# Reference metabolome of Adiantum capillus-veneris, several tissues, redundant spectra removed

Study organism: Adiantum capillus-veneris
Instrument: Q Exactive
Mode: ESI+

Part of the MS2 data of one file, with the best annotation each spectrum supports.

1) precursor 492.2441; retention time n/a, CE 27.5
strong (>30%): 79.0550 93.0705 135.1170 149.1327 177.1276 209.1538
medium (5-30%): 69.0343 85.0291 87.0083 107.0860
C22H38NO11+; most likely C22H34O11 as [M+NH4]+. No structure assigned. Estimated probability 0.98.
Annotated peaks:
- 209.1538 = C13H21O2+
- 177.1276 = C12H17O+
- 149.1327 = C11H17+
- 135.1170 = C10H15+
- 107.0860 = C8H11+
- 93.0705 = C7H9+
- 87.0083 = C3H3O3+
- 85.0291 = C4H5O2+
- 79.0550 = C6H7+
- 69.0343 = C4H5O+
Candidates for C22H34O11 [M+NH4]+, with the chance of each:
- CCC=CCC1C(CC(=O)OC)CCC1OC1OC(COC(=O)CC(=O)O)C(O)C(O)C1O (in silico), p=15%
- other, p=85%

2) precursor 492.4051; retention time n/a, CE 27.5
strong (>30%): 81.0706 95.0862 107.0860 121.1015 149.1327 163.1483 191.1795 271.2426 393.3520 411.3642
C30H54NO4+; most likely C30H50O4 as [M+NH4]+. No structure assigned. Class: Prenol lipids. Estimated probability 0.99.
Annotated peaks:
- 411.3642 = C29H47O+
- 393.3520 = C29H45+
- 271.2426 = C20H31+
- 191.1795 = C14H23+
- 163.1483 = C12H19+
- 149.1327 = C11H17+
- 121.1015 = C9H13+
- 107.0860 = C8H11+
- 95.0862 = C7H11+
- 81.0706 = C6H9+

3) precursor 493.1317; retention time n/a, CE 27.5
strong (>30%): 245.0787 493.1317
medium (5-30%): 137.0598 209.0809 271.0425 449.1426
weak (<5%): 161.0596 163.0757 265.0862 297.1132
C21H26NaO12+; most likely C21H26O12 as [M+Na]+. No structure assigned. Estimated probability 0.91.
Annotated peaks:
- 493.1317 = C21H26NaO12+ precursor
- 449.1426 = C20H26NaO10+
- 271.0425 = C9H12NaO8+
- 265.0862 = C17H13O3+
- 245.0787 = C12H14NaO4+
- 209.0809 = C11H13O4+
- 137.0598 = C8H9O2+
Candidates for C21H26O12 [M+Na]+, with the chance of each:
- CCCCOC(=O)c1ccccc1C(=O)OC1OC(COC(=O)CC(=O)O)C(O)C(O)C1O (in silico), p=14%
- other, p=86%

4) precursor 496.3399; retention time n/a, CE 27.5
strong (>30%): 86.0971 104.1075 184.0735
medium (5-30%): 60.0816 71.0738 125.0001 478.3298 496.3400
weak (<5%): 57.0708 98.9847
lysophosphatidylcholine; LPC 16:0; C24H50NO7P; [M+H]+.
Annotated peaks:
- 496.3400 = C24H51NO7P+ precursor
- 478.3298 = C24H49NO6P+
- 184.0735 = C5H15NO4P+
- 125.0001 = C2H6O4P+
- 104.1075 = C5H14NO+
- 98.9847 = H4O4P+
- 86.0971 = C5H12N+
- 60.0816 = C3H10N+

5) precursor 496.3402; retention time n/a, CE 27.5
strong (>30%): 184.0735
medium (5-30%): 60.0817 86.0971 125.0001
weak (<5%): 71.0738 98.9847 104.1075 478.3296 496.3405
lysophosphatidylcholine; LPC 16:0; C24H50NO7P; [M+H]+.
Annotated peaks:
- 496.3405 = C24H51NO7P+ precursor
- 184.0735 = C5H15NO4P+
- 125.0001 = C2H6O4P+
- 86.0971 = C5H12N+
- 60.0817 = C3H10N+

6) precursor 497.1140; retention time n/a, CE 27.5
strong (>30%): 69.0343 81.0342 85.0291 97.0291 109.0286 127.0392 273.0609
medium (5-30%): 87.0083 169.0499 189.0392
Ion formula probably C18H25O16+. Estimated probability 0.77.
Annotated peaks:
- 273.0609 = C11H13O8+
- 189.0392 = C7H9O6+
- 169.0499 = C8H9O4+
- 127.0392 = C6H7O3+
- 109.0286 = C6H5O2+
- 97.0291 = C5H5O2+
- 87.0083 = C3H3O3+
- 85.0291 = C4H5O2+
- 81.0342 = C5H5O+
- 69.0343 = C4H5O+

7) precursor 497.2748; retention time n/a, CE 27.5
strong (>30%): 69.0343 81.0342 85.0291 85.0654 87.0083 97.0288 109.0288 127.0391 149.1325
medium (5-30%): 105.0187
Composition C26H41O9+; not identified further. Estimated probability 0.95.
Annotated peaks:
- 149.1325 = C11H17+
- 127.0391 = C6H7O3+
- 109.0288 = C6H5O2+
- 105.0187 = C3H5O4+
- 97.0288 = C5H5O2+
- 87.0083 = C3H3O3+
- 85.0654 = C5H9O+
- 85.0291 = C4H5O2+
- 81.0342 = C5H5O+
- 69.0343 = C4H5O+

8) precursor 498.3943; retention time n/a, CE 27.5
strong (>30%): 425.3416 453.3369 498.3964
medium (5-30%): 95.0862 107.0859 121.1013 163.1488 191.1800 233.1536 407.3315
Ion formula probably C32H52NO3+. Estimated probability 0.86.
Annotated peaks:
- 498.3964 = C32H52NO3+ precursor
- 453.3369 = C30H45O3+
- 425.3416 = C29H45O2+
- 407.3315 = C29H43O+
- 233.1536 = C15H21O2+
- 191.1800 = C14H23+
- 163.1488 = C12H19+
- 121.1013 = C9H13+
- 107.0859 = C8H11+
- 95.0862 = C7H11+

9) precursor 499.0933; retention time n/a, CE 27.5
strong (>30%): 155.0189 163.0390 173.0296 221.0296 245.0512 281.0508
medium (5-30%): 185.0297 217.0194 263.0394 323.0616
Unknown.

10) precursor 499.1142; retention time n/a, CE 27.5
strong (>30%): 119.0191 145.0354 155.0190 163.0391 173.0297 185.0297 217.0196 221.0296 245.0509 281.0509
Unknown.

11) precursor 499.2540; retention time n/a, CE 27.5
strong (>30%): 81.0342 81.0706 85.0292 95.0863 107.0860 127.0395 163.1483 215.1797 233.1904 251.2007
Composition C25H39O10+; not identified further. Estimated probability 0.97.
Annotated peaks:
- 251.2007 = C16H27O2+
- 233.1904 = C16H25O+
- 215.1797 = C16H23+
- 163.1483 = C12H19+
- 127.0395 = C6H7O3+
- 107.0860 = C8H11+
- 95.0863 = C7H11+
- 85.0292 = C4H5O2+
- 81.0706 = C6H9+
- 81.0342 = C5H5O+

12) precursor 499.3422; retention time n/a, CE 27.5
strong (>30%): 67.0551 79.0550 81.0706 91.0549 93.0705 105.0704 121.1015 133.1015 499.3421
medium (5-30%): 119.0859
Composition C31H47O5+; not identified further. Class: Steroids and steroid derivatives. Estimated probability 0.99.
Annotated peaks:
- 499.3421 = C31H47O5+ precursor
- 133.1015 = C10H13+
- 121.1015 = C9H13+
- 119.0859 = C9H11+
- 105.0704 = C8H9+
- 93.0705 = C7H9+
- 91.0549 = C7H7+
- 81.0706 = C6H9+
- 79.0550 = C6H7+
- 67.0551 = C5H7+

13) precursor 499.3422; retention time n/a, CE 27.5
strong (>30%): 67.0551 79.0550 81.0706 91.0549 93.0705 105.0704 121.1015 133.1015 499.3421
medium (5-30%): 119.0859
Composition C31H47O5+; not identified further. Class: Steroids and steroid derivatives. Estimated probability 0.99.
Annotated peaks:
- 499.3421 = C31H47O5+ precursor
- 133.1015 = C10H13+
- 121.1015 = C9H13+
- 119.0859 = C9H11+
- 105.0704 = C8H9+
- 93.0705 = C7H9+
- 91.0549 = C7H7+
- 81.0706 = C6H9+
- 79.0550 = C6H7+
- 67.0551 = C5H7+

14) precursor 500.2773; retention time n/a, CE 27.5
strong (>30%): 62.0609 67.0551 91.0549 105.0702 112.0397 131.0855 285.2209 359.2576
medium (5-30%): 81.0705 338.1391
Level 3: LPE 20:5 | C25H42NO7P | [M+H]+.
Annotated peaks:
- 131.0855 = C10H11+
- 112.0397 = C5H6NO2+
- 105.0702 = C8H9+
- 91.0549 = C7H7+
- 81.0705 = C6H9+
- 67.0551 = C5H7+
- 62.0609 = C2H8NO+

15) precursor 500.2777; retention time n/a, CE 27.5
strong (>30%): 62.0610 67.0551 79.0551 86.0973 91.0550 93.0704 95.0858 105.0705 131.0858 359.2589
Composition C25H43NO7P+; not identified further. Class: Glycerophospholipids. Estimated probability 1.00.
Annotated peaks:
- 359.2589 = C23H35O3+
- 131.0858 = C10H11+
- 105.0705 = C8H9+
- 95.0858 = C7H11+
- 93.0704 = C7H9+
- 91.0550 = C7H7+
- 86.0973 = C5H12N+
- 79.0551 = C6H7+
- 67.0551 = C5H7+
- 62.0610 = C2H8NO+

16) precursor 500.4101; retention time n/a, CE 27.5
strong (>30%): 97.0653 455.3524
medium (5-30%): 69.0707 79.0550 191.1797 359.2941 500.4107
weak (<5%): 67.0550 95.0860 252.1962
Ion formula probably C32H54NO3+. Estimated probability 0.83.
Annotated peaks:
- 500.4107 = C32H54NO3+ precursor
- 455.3524 = C30H47O3+
- 191.1797 = C14H23+
- 97.0653 = C6H9O+
- 95.0860 = C7H11+
- 79.0550 = C6H7+
- 69.0707 = C5H9+

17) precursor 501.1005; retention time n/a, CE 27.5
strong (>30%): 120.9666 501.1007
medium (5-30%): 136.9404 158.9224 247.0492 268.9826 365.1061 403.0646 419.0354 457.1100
Not annotated.

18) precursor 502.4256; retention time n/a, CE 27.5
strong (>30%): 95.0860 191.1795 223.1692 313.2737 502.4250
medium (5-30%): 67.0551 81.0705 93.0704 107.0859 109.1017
Composition C32H56NO3+; not identified further. Estimated probability 0.99.
Annotated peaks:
- 502.4250 = C32H56NO3+ precursor
- 313.2737 = C19H37O3+
- 223.1692 = C14H23O2+
- 191.1795 = C14H23+
- 109.1017 = C8H13+
- 107.0859 = C8H11+
- 95.0860 = C7H11+
- 93.0704 = C7H9+
- 81.0705 = C6H9+
- 67.0551 = C5H7+

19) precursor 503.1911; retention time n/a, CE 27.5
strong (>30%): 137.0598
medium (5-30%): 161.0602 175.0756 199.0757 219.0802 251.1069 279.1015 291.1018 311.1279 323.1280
[M+H-H2O]+ of Dehydrodiconiferyl alcohol 4-O-beta-D-glucopyranoside (C26H32O11); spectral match. COc1cc(C2Oc3c(OC)cc(C=CCO)cc3C2CO)ccc1OC1OC(CO)C(O)C(O)C1O Regioisomers cannot be ruled out by MS2. Class: Phenylpropanoids and polyketides / 2-arylbenzofuran flavonoids.
Annotated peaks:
- 323.1280 = C20H19O4+
- 311.1279 = C19H19O4+
- 291.1018 = C19H15O3+
- 279.1015 = C18H15O3+
- 251.1069 = C17H15O2+
- 219.0802 = C16H11O+
- 199.0757 = C13H11O2+
- 175.0756 = C11H11O2+
- 161.0602 = C10H9O2+
- 137.0598 = C8H9O2+

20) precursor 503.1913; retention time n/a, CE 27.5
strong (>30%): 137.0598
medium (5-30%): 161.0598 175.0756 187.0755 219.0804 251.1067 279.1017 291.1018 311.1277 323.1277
[M+H-H2O]+, C26H32O11, COc1cc(C2Oc3c(OC)cc(C=CCO)cc3C2CO)ccc1OC1OC(CO)C(O)C(O)C1O, Dehydrodiconiferyl alcohol 4-O-beta-D-glucopyranoside [level 2] Isomers are not excluded. Compound class: Phenylpropanoids and polyketides / 2-arylbenzofuran flavonoids.
Annotated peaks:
- 323.1277 = C20H19O4+
- 311.1277 = C19H19O4+
- 291.1018 = C19H15O3+
- 279.1017 = C18H15O3+
- 251.1067 = C17H15O2+
- 219.0804 = C16H11O+
- 187.0755 = C12H11O2+
- 175.0756 = C11H11O2+
- 161.0598 = C10H9O2+
- 137.0598 = C8H9O2+

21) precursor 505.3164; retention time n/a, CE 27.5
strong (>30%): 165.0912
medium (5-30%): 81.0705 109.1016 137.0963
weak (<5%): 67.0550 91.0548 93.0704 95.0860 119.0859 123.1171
Composition C29H45O7+; not identified further. Estimated probability 0.98.
Annotated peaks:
- 165.0912 = C10H13O2+
- 137.0963 = C9H13O+
- 119.0859 = C9H11+
- 109.1016 = C8H13+
- 95.0860 = C7H11+
- 81.0705 = C6H9+

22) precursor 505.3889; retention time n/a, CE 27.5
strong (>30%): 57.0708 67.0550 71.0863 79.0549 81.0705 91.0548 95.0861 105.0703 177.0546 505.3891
Composition C31H53O5+; not identified further. Estimated probability 0.97.
Annotated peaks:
- 505.3891 = C31H53O5+ precursor
- 177.0546 = C10H9O3+
- 105.0703 = C8H9+
- 95.0861 = C7H11+
- 91.0548 = C7H7+
- 81.0705 = C6H9+
- 79.0549 = C6H7+
- 71.0863 = C5H11+
- 67.0550 = C5H7+
- 57.0708 = C4H9+

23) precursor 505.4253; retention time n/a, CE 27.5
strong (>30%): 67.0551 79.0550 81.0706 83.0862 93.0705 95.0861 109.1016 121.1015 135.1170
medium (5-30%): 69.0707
Composition C32H57O4+; not identified further. Estimated probability 0.99.
Annotated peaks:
- 135.1170 = C10H15+
- 121.1015 = C9H13+
- 109.1016 = C8H13+
- 95.0861 = C7H11+
- 93.0705 = C7H9+
- 83.0862 = C6H11+
- 81.0706 = C6H9+
- 79.0550 = C6H7+
- 69.0707 = C5H9+
- 67.0551 = C5H7+

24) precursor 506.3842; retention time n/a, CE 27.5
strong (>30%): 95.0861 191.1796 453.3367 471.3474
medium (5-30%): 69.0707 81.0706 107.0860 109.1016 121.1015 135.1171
Composition C30H52NO5+; not identified further. Estimated probability 1.00.
Annotated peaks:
- 471.3474 = C30H47O4+
- 453.3367 = C30H45O3+
- 191.1796 = C14H23+
- 135.1171 = C10H15+
- 121.1015 = C9H13+
- 109.1016 = C8H13+
- 107.0860 = C8H11+
- 95.0861 = C7H11+
- 81.0706 = C6H9+
- 69.0707 = C5H9+

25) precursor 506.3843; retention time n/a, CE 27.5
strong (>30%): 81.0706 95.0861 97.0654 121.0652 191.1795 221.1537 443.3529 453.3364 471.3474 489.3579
Composition C30H52NO5+; not identified further. Estimated probability 1.00.
Annotated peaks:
- 489.3579 = C30H49O5+
- 471.3474 = C30H47O4+
- 453.3364 = C30H45O3+
- 443.3529 = C29H47O3+
- 221.1537 = C14H21O2+
- 191.1795 = C14H23+
- 121.0652 = C8H9O+
- 97.0654 = C6H9O+
- 95.0861 = C7H11+
- 81.0706 = C6H9+

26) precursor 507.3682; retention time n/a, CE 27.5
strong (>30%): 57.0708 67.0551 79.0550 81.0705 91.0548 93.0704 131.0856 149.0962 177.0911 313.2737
Ion formula probably C30H51O6+. Estimated probability 0.90.
Annotated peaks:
- 313.2737 = C19H37O3+
- 177.0911 = C11H13O2+
- 149.0962 = C10H13O+
- 131.0856 = C10H11+
- 93.0704 = C7H9+
- 91.0548 = C7H7+
- 81.0705 = C6H9+
- 79.0550 = C6H7+
- 67.0551 = C5H7+
- 57.0708 = C4H9+

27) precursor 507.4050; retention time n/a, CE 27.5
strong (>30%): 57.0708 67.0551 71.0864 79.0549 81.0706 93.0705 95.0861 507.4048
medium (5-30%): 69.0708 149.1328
Ion formula probably C31H55O5+.
Annotated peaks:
- 507.4048 = C31H55O5+ precursor
- 149.1328 = C11H17+
- 95.0861 = C7H11+
- 93.0705 = C7H9+
- 81.0706 = C6H9+
- 79.0549 = C6H7+
- 71.0864 = C5H11+
- 69.0708 = C5H9+
- 67.0551 = C5H7+
- 57.0708 = C4H9+

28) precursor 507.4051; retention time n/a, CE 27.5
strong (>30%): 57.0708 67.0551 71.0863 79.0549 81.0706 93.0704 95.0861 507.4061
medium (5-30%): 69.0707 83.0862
Ion formula probably C31H55O5+.
Annotated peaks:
- 507.4061 = C31H55O5+ precursor
- 95.0861 = C7H11+
- 93.0704 = C7H9+
- 83.0862 = C6H11+
- 81.0706 = C6H9+
- 79.0549 = C6H7+
- 71.0863 = C5H11+
- 69.0707 = C5H9+
- 67.0551 = C5H7+
- 57.0708 = C4H9+

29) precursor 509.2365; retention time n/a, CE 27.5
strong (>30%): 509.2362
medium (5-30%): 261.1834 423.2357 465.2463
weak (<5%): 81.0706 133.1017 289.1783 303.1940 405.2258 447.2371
C24H38NaO10+; most likely C24H38O10 as [M+Na]+. No structure assigned. Estimated probability 0.93.
Annotated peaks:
- 509.2362 = C24H38NaO10+ precursor
- 465.2463 = C23H38NaO8+
- 447.2371 = C23H36NaO7+
- 423.2357 = C21H36NaO7+
- 405.2258 = C21H34NaO6+
- 303.1940 = C17H28NaO3+
- 289.1783 = C16H26NaO3+
- 261.1834 = C15H26NaO2+
- 133.1017 = C10H13+
- 81.0706 = C6H9+

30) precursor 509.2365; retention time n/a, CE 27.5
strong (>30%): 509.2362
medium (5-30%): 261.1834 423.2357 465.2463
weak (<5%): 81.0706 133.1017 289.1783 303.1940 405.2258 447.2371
C24H38NaO10+; most likely C24H38O10 as [M+Na]+. No structure assigned. Estimated probability 0.93.
Annotated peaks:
- 509.2362 = C24H38NaO10+ precursor
- 465.2463 = C23H38NaO8+
- 447.2371 = C23H36NaO7+
- 423.2357 = C21H36NaO7+
- 405.2258 = C21H34NaO6+
- 303.1940 = C17H28NaO3+
- 289.1783 = C16H26NaO3+
- 261.1834 = C15H26NaO2+
- 133.1017 = C10H13+
- 81.0706 = C6H9+

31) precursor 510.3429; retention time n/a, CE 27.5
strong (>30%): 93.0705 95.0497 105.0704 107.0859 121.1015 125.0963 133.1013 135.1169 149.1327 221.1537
C28H48NO7+; most likely C28H44O7 as [M+NH4]+. No structure assigned. Estimated probability 0.84.
Annotated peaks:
- 221.1537 = C14H21O2+
- 149.1327 = C11H17+
- 135.1169 = C10H15+
- 133.1013 = C10H13+
- 125.0963 = C8H13O+
- 121.1015 = C9H13+
- 107.0859 = C8H11+
- 105.0704 = C8H9+
- 95.0497 = C6H7O+
- 93.0705 = C7H9+

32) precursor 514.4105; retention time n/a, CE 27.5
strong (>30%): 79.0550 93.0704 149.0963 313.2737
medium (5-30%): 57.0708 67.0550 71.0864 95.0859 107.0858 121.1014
C29H56NO6+; most likely C29H52O6 as [M+NH4]+. No structure assigned. Estimated probability 0.99.
Annotated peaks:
- 313.2737 = C19H37O3+
- 149.0963 = C10H13O+
- 121.1014 = C9H13+
- 107.0858 = C8H11+
- 95.0859 = C7H11+
- 93.0704 = C7H9+
- 79.0550 = C6H7+
- 71.0864 = C5H11+
- 67.0550 = C5H7+
- 57.0708 = C4H9+

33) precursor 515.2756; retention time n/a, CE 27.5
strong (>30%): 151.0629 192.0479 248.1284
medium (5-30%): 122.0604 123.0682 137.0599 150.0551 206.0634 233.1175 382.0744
No confident match or formula.

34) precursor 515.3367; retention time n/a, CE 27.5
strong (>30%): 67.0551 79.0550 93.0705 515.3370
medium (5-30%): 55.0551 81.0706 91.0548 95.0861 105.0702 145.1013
Composition C31H47O6+; not identified further. Estimated probability 0.93.
Annotated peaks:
- 515.3370 = C31H47O6+ precursor
- 145.1013 = C11H13+
- 105.0702 = C8H9+
- 95.0861 = C7H11+
- 93.0705 = C7H9+
- 91.0548 = C7H7+
- 81.0706 = C6H9+
- 79.0550 = C6H7+
- 67.0551 = C5H7+
- 55.0551 = C4H7+

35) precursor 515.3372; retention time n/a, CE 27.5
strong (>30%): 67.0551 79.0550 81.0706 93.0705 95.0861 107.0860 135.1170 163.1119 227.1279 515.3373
Composition C31H47O6+; not identified further. Estimated probability 0.93.
Annotated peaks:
- 515.3373 = C31H47O6+ precursor
- 227.1279 = C12H19O4+
- 163.1119 = C11H15O+
- 135.1170 = C10H15+
- 107.0860 = C8H11+
- 95.0861 = C7H11+
- 93.0705 = C7H9+
- 81.0706 = C6H9+
- 79.0550 = C6H7+
- 67.0551 = C5H7+

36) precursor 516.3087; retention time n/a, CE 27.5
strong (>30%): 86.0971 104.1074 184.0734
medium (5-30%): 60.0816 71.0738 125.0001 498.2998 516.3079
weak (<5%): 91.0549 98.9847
Fragments are those of a lysophosphatidylcholine. Mass fits LPC 18:4, C26H46NO7P, as [M+H]+.
Annotated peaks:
- 516.3079 = C26H47NO7P+ precursor
- 498.2998 = C26H45NO6P+
- 184.0734 = C5H15NO4P+
- 125.0001 = C2H6O4P+
- 104.1074 = C5H14NO+
- 98.9847 = H4O4P+
- 91.0549 = C7H7+
- 86.0971 = C5H12N+
- 60.0816 = C3H10N+

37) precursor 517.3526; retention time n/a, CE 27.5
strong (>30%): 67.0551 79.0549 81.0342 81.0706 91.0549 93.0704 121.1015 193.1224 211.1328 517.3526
Composition C31H49O6+; not identified further. Estimated probability 0.98.
Annotated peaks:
- 517.3526 = C31H49O6+ precursor
- 211.1328 = C12H19O3+
- 193.1224 = C12H17O2+
- 121.1015 = C9H13+
- 93.0704 = C7H9+
- 91.0549 = C7H7+
- 81.0706 = C6H9+
- 81.0342 = C5H5O+
- 79.0549 = C6H7+
- 67.0551 = C5H7+

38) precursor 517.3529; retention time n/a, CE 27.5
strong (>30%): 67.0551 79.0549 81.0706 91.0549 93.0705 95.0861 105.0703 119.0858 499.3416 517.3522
Composition C31H49O6+; not identified further. Estimated probability 0.98.
Annotated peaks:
- 517.3522 = C31H49O6+ precursor
- 499.3416 = C31H47O5+
- 119.0858 = C9H11+
- 105.0703 = C8H9+
- 95.0861 = C7H11+
- 93.0705 = C7H9+
- 91.0549 = C7H7+
- 81.0706 = C6H9+
- 79.0549 = C6H7+
- 67.0551 = C5H7+
